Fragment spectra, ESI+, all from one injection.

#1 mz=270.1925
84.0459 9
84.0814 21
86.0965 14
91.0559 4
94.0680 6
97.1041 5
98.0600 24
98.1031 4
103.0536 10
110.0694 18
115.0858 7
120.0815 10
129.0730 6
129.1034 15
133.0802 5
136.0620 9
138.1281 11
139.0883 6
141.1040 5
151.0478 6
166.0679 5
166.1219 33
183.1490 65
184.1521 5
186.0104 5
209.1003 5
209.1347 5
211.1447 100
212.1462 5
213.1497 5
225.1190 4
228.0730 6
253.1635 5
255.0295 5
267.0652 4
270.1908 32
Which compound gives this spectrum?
Ion C12H24N5O2+, likely [M+H]+ of C12H23N5O2; structure open. Class: Carboxylic acids and derivatives. Confidence 0.94. It comes off at 102 s.
Assigned peaks: 84.0814 C5H10N+ (C7H14N4O2 lost); 86.0965 C5H12N+ (C7H12N4O2 lost); 98.0600 C5H8NO+ (C7H16N4O lost); 103.0536 C8H7+ (C4H17N5O2 lost); 115.0858 C5H11N2O+ (C7H13N3O lost); 120.0815 C8H10N+ (C4H14N4O2 lost); 136.0620 C5H6N5+ (C7H18O2 lost); 138.1281 C9H16N+ (C3H8N4O2 lost); 166.1219 C10H16NO+ (C2H8N4O lost); 183.1490 C10H19N2O+ (C2H5N3O lost); 211.1447 C11H19N2O2+ (CH5N3 lost); 270.1908 precursor
Ranked candidates for C12H23N5O2 [M+H]+: cyclo(L-Leu-Arg), CC(C)CC1NC(=O)C(CCCNC(=N)N)NC1=O (0.49); CCC(C)C1NC(=O)C(CCCNC(=N)N)NC1=O (in silico) (0.08); something else (0.43)

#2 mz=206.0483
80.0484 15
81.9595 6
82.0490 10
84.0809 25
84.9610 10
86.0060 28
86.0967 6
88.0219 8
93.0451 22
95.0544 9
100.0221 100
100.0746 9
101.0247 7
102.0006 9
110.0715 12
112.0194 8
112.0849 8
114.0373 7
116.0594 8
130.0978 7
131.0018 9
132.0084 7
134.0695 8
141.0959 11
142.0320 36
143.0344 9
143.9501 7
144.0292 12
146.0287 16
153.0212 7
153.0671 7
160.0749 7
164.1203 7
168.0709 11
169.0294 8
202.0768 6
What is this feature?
Ion C7H12NO4S+, likely [M+H]+ of C7H11NO4S; structure open. Class: Carboxylic acids and derivatives. Confidence 0.92. It comes off at 105 s.
Assigned peaks: 84.0809 C5H10N+ (C2H2O4S lost); 86.0060 C3H4NS+ (C4H8O4 lost); 86.0967 C5H12N+ (C2O4S lost); 88.0219 C3H6NS+ (C4H6O4 lost); 100.0221 C4H6NS+ (C3H6O4 lost); 102.0006 C3H4NOS+ (C4H8O3 lost); 114.0373 C5H8NS+ (C2H4O4 lost); 142.0320 C6H8NOS+ (CH2O2 + H2O lost); 144.0292 C5H6NO4+ (C2H6S lost); 153.0212 C4H9O4S+ (C3H3N lost)
Ranked candidates for C7H11NO4S [M+H]+: Telmesteine, CCOC(=O)N1CSCC1C(=O)O (0.09); Dacisteine, CC(=O)NC(CSC(C)=O)C(=O)O (0.06); dimethyl 1,3-thiazolidine-2,4-dicarboxylate, COC(=O)C1CSC(C(=O)OC)N1 (0.04); something else (0.81)

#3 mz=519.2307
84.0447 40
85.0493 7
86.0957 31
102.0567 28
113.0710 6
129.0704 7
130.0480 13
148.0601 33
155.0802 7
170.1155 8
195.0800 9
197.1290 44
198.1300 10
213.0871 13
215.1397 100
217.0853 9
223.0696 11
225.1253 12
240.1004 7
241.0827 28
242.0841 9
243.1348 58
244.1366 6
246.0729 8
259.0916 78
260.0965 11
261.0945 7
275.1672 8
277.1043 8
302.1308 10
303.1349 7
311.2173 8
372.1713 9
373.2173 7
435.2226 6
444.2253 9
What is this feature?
Ion C21H35N4O11+, likely [M+H]+ of C21H34N4O11; structure open. Class: Polypeptides. Confidence 0.92. It comes off at 106 s.
Assigned peaks: 84.0447 C4H6NO+; 86.0957 C5H12N+; 113.0710 C5H9N2O+; 129.0704 C10H9+; 148.0601 C5H10NO4+; 195.0800 C14H11O+; 197.1290 C10H17N2O2+; 213.0871 C9H13N2O4+; 215.1397 C10H19N2O3+; 217.0853 C13H13O3+; 225.1253 C14H15N3+•; 241.0827 C10H13N2O5+; 243.1348 C11H19N2O4+; 246.0729 C8H12N3O6+; 259.0916 C10H15N2O6+; 277.1043 C10H17N2O7+; 311.2173 C13H31N2O6+
Ranked candidates for C21H34N4O11 [M+H]+: CC(C)CC(NC(=O)C(N)CCC(=O)O)C(=O)NC(CCC(=O)O)C(=O)NC(CCC(=O)O)C(=O)O (in silico) (0.09); CCC(C)C(NC(=O)C(N)CCC(=O)O)C(=O)NC(CCC(=O)O)C(=O)NC(CCC(=O)O)C(=O)O (in silico) (0.04); something else (0.87)

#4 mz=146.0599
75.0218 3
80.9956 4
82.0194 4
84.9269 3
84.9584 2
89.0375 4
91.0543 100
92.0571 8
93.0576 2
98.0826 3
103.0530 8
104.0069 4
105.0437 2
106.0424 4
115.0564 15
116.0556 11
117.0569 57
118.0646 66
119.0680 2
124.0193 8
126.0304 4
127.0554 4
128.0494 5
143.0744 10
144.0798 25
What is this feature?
Composition C9H8NO+; not identified further. Class: Indoles and derivatives. Confidence 1.00. It comes off at 117 s.
Assigned peaks: 91.0543 C7H7+ (C2HNO lost); 117.0569 C8H7N+•; 118.0646 C8H8N+ (CO lost); 128.0494 C9H6N+ (H2O lost)

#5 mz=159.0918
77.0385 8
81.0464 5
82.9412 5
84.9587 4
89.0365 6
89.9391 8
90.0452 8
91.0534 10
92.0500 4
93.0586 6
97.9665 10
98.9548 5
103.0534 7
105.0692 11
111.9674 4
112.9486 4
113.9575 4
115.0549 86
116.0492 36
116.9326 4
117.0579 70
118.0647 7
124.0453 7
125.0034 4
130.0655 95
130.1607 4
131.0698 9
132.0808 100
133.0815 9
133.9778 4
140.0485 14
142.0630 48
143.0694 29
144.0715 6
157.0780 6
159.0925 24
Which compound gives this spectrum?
Composition C10H11N2+; not identified further. Class: Indoles and derivatives. Confidence 1.00. It comes off at 118 s.
Assigned peaks: 77.0385 C6H5+ (C4H6N2 lost); 91.0534 C7H7+ (C3H4N2 lost); 92.0500 C6H6N+ (C4H5N lost); 103.0534 C8H7+ (C2H4N2 lost); 105.0692 C8H9+ (C2H2N2 lost); 115.0549 C9H7+ (CH4N2 lost); 116.0492 C8H6N+ (C2H5N lost); 117.0579 C8H7N+•; 118.0647 C8H8N+ (C2H3N lost); 130.0655 C9H8N+ (CH3N lost); 132.0808 C9H10N+ (HCN lost); 159.0925 precursor

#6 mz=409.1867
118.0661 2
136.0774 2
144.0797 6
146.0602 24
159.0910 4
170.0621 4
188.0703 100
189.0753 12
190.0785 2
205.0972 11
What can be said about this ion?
Composition C22H25N4O4+; not identified further. Class: Indoles and derivatives. Confidence 0.99. It comes off at 120 s.
Assigned peaks: 146.0602 C9H8NO+; 188.0703 C11H10NO2+; 205.0972 C11H13N2O2+
Ranked candidates for C11H12N2O2 [2M+H]+: Tryptophan, NC(Cc1c[nH]c2ccccc12)C(=O)O (0.30); something else (0.70)

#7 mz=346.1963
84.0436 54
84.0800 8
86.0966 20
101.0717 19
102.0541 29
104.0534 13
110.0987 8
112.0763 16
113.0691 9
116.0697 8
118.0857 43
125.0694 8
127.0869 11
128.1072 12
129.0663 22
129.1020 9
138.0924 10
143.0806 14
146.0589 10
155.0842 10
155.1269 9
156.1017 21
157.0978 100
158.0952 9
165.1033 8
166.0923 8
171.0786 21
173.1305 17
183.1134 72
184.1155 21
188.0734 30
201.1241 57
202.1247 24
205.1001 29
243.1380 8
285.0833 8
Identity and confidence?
Ion C15H28N3O6+, likely [M+H]+ of C15H27N3O6; structure open. Confidence 0.94. It comes off at 123 s.
Assigned peaks: 84.0436 C4H6NO+; 84.0800 C5H10N+; 86.0966 C5H12N+; 101.0717 C4H9N2O+; 102.0541 C4H8NO2+; 112.0763 C6H10NO+; 116.0697 C5H10NO2+; 118.0857 C5H12NO2+; 127.0869 C6H11N2O+; 128.1072 C7H14NO+; 129.0663 C5H9N2O2+; 129.1020 C6H13N2O+; 143.0806 C6H11N2O2+; 156.1017 C8H14NO2+ (C7H14N2O4 lost); 157.0978 C7H13N2O2+ (C8H15NO4 lost); 171.0786 C10H9N3+•; 183.1134 C9H15N2O2+ (C6H13NO4 lost); 201.1241 C9H17N2O3+ (C6H11NO3 lost)

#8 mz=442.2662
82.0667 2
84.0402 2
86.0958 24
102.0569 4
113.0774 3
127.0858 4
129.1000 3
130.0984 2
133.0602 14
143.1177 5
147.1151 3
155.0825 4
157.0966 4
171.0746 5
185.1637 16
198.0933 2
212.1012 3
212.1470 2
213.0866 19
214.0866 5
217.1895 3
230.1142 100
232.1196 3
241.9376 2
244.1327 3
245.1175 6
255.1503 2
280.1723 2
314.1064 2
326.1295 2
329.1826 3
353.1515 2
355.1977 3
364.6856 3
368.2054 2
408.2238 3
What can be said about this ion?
Ion C20H36N5O6+, likely [M+H]+ of C20H35N5O6; structure open. Confidence 0.93. It comes off at 127 s.
Assigned peaks: 86.0958 C5H12N+; 127.0858 C6H11N2O+; 133.0602 C4H9N2O3+; 143.1177 C7H15N2O+; 155.0825 C7H11N2O2+; 213.0866 C9H13N2O4+; 214.0866 C13H12NO2+; 230.1142 C9H16N3O4+
Ranked candidates for C20H35N5O6 [M+H]+: CC(C)CC(N)C(=O)NC(C(=O)N1CCCC1C(=O)NC(CC(N)=O)C(=O)O)C(C)C (in silico) (0.09); CCC(C)C(N)C(=O)NC(C(=O)N1CCCC1C(=O)NC(CC(N)=O)C(=O)O)C(C)C (in silico) (0.06); something else (0.85)

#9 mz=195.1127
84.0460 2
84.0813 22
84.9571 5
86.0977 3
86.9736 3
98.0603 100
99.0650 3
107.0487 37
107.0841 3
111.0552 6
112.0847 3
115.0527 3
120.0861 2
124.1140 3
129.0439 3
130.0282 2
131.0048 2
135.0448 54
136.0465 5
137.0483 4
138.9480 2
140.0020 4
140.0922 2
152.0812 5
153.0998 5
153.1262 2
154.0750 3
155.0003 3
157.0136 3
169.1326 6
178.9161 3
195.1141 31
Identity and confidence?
Composition C10H15N2O2+; not identified further. Confidence 1.00. It comes off at 131 s.
Assigned peaks: 84.0813 C5H10N+ (C5H5NO2 lost); 98.0603 C5H8NO+ (C5H7NO lost); 107.0487 C7H7O+ (C3H8N2O lost); 111.0552 C5H7N2O+ (C5H8O lost); 135.0448 C8H7O2+ (C2H8N2 lost); 195.1141 precursor

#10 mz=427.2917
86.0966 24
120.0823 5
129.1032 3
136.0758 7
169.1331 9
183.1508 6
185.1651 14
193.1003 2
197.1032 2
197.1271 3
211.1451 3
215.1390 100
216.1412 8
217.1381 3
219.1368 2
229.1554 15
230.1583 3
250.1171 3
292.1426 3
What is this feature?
Ion C21H39N4O5+, likely [M+H]+ of C21H38N4O5; structure open. Class: Polypeptides. Confidence 0.93. It comes off at 154 s.
Assigned peaks: 86.0966 C5H12N+; 136.0758 C8H10NO+; 169.1331 C9H17N2O+; 185.1651 C10H21N2O+; 215.1390 C10H19N2O3+; 229.1554 C11H21N2O3+ (C10H18N2O2 lost)
Ranked candidates for C21H38N4O5 [M+H]+: CC(C)CC(NC(=O)C(N)C(C)C)C(=O)N1CCCC1C(=O)NC(C(=O)O)C(C)C (0.07); CCC(C)C(NC(=O)C(N)C(C)C)C(=O)N1CCCC1C(=O)NC(C(=O)O)C(C)C (in silico) (0.03); CC(C)CC(N)C(=O)NC(C(=O)N1CCCC1C(=O)NC(C(=O)O)C(C)C)C(C)C (in silico) (0.03); something else (0.87)

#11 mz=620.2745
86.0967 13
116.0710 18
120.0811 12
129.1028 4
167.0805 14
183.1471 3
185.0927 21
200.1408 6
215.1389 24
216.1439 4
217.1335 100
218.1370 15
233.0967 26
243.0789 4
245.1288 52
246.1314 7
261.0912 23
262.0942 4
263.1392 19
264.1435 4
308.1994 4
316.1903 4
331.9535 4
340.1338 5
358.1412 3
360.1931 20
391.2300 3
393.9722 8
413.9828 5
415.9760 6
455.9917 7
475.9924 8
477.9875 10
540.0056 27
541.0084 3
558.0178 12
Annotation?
Ion C29H42N5O8S+, likely [M+H]+ of C29H41N5O8S; structure open. Class: Polypeptides. Confidence 0.97. It comes off at 164 s.
Assigned peaks: 86.0967 C5H12N+; 116.0710 C5H10NO2+; 120.0811 C8H10N+; 185.0927 C8H13N2O3+; 215.1389 C10H19N2O3+; 217.1335 C13H17N2O+; 243.0789 C10H15N2O3S+; 245.1288 C14H17N2O2+; 263.1392 C14H19N2O3+; 316.1903 C19H26NO3+
Ranked candidates for C29H41N5O8S [M+H]+: CSCCC(NC(=O)C(N)CCC(=O)O)C(=O)N1CCCC1C(=O)NC(Cc1ccccc1)C(=O)N1CCCC1C(=O)O (in silico) (0.23); something else (0.77)

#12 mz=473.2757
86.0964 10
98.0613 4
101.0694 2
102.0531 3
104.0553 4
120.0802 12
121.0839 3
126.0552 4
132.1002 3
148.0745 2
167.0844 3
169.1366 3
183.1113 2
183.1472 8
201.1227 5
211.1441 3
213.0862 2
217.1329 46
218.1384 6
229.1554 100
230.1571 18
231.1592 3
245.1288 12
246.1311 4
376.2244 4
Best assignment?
Ion C25H37N4O5+, likely [M+H]+ of C25H36N4O5; structure open. Class: Polypeptides. Confidence 0.96. It comes off at 168 s.
Assigned peaks: 86.0964 C5H12N+; 120.0802 C8H10N+; 201.1227 C9H17N2O3+; 217.1329 C13H17N2O+; 229.1554 C11H21N2O3+; 245.1288 C14H17N2O2+
Ranked candidates for C25H36N4O5 [M+H]+: CCC(C)C(NC(=O)C1CCCN1C(=O)C(Cc1ccccc1)NC(=O)C1CCCN1)C(=O)O (in silico) (0.19); CC(C)CC(NC(=O)C1CCCN1C(=O)C(Cc1ccccc1)NC(=O)C1CCCN1)C(=O)O (in silico) (0.03); something else (0.78)

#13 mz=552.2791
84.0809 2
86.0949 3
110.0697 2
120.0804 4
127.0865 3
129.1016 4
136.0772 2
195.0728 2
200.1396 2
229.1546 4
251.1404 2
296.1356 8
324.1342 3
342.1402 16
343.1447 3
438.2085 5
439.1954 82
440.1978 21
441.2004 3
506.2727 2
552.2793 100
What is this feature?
Ion C27H39N5NaO6+, likely [M+Na]+ of C27H39N5O6; structure open. Confidence 0.98. It comes off at 170 s.
Assigned peaks: 120.0804 C8H10N+; 129.1016 C6H13N2O+; 229.1546 C11H21N2O3+; 324.1342 C18H18N3O3+; 438.2085 C21H29N5NaO4+ (C6H10O2 lost); 552.2793 precursor
Ranked candidates for C27H39N5O6 [M+Na]+: CCC(C)C(NC(=O)C1CCCN1C(=O)C(Cc1ccccc1)NC(=O)C1CCCN1C(=O)CN)C(=O)O (0.48); CC(C)CC(NC(=O)C1CCCN1C(=O)C(Cc1ccccc1)NC(=O)C1CCCN1C(=O)CN)C(=O)O (0.11); something else (0.41)

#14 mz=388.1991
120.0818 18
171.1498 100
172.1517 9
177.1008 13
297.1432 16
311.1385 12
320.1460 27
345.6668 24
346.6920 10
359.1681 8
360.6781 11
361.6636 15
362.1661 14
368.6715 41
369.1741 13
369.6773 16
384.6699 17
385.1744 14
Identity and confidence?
No annotation. It comes off at 186 s.

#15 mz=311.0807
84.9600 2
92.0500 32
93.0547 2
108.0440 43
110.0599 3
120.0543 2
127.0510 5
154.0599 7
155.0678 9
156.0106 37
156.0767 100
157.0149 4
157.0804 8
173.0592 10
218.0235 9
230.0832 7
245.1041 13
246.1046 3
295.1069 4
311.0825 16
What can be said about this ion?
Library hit: Sulfadimethoxine; C12H14N4O4S; [M+H]+; COc1cc(NS(=O)(=O)c2ccc(N)cc2)nc(OC)n1. Ambiguous: Sulfadoxine (COc1ncnc(NS(=O)(=O)c2ccc(N)cc2)c1OC) fits too. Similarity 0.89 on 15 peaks. It comes off at 201 s.
Assigned peaks: 92.0500 C6H6N+; 108.0440 C6H6NO+; 110.0599 C6H8NO+; 127.0510 C5H7N2O2+ (C7H8N2O2S lost); 156.0106 C6H6NO2S+ (C6H9N3O2 lost); 156.0767 C6H10N3O2+ (C6H5NO2S lost); 218.0235 C6H8N3O4S+ (C6H7N lost); 245.1041 C12H13N4O2+ (H2O2S lost); 311.0825 precursor

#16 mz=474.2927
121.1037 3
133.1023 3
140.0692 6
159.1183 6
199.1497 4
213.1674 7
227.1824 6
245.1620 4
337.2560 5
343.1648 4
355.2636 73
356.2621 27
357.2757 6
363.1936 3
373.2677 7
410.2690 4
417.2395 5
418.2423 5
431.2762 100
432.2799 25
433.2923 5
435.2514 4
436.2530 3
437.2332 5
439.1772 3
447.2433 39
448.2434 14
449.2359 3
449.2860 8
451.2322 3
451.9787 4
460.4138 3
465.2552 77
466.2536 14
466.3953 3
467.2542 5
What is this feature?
Unknown. It comes off at 296 s.

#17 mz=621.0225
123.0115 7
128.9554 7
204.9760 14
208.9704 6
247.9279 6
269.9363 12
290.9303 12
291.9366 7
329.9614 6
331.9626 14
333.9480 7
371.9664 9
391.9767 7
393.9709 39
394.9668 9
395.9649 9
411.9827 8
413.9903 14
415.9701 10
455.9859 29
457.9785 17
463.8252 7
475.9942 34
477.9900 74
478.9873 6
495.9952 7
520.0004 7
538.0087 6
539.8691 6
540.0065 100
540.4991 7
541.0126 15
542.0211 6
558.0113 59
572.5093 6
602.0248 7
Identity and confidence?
No annotation. It comes off at 320 s.

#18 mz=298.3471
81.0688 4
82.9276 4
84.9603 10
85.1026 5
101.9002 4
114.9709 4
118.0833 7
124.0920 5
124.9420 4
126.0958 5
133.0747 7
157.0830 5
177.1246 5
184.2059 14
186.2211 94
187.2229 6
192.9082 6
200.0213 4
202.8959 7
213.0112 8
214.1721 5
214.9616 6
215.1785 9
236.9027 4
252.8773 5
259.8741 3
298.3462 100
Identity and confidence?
Composition C20H44N+; not identified further. Class: Organonitrogen compounds. Confidence 0.99. It comes off at 349 s.
Assigned peaks: 184.2059 C12H26N+ (C8H18 lost); 186.2211 C12H28N+ (C8H16 lost); 298.3462 precursor

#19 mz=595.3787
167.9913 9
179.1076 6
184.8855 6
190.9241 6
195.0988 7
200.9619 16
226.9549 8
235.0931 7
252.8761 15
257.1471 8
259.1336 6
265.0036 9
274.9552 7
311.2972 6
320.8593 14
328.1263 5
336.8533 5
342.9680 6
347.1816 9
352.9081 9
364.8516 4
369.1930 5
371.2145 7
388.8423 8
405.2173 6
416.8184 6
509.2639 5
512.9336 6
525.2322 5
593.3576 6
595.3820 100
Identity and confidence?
No annotation. It comes off at 395 s.

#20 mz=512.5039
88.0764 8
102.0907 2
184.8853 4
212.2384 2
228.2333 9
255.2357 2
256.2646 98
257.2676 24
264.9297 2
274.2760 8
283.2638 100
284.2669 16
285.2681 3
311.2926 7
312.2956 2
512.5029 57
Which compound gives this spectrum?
Composition C32H66NO3+; not identified further. Confidence 0.99. It comes off at 405 s.
Assigned peaks: 88.0764 C4H10NO+; 228.2333 C14H30NO+; 256.2646 C16H34NO+; 283.2638 C18H35O2+; 311.2926 C20H39O2+; 512.5029 precursor

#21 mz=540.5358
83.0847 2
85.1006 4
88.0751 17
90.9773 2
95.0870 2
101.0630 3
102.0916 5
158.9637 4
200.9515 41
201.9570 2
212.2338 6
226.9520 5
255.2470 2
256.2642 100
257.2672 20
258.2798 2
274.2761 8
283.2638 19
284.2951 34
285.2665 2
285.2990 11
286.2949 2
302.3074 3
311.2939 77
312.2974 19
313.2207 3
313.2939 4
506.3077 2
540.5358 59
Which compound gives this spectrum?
Composition C34H70NO3+; not identified further. Confidence 0.99. It comes off at 414 s.
Assigned peaks: 88.0751 C4H10NO+; 102.0916 C5H12NO+; 256.2642 C16H34NO+; 283.2638 C18H35O2+; 284.2951 C18H38NO+; 311.2939 C20H39O2+; 540.5358 precursor

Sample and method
Source: Lactobacillus gasseri
Instrument: maXis
Strain: Lactobacillus gasseri EX336960VC01
Material: bacterial culture
Extract: methanol
Time: 72 h anaerobic incubation
Medium: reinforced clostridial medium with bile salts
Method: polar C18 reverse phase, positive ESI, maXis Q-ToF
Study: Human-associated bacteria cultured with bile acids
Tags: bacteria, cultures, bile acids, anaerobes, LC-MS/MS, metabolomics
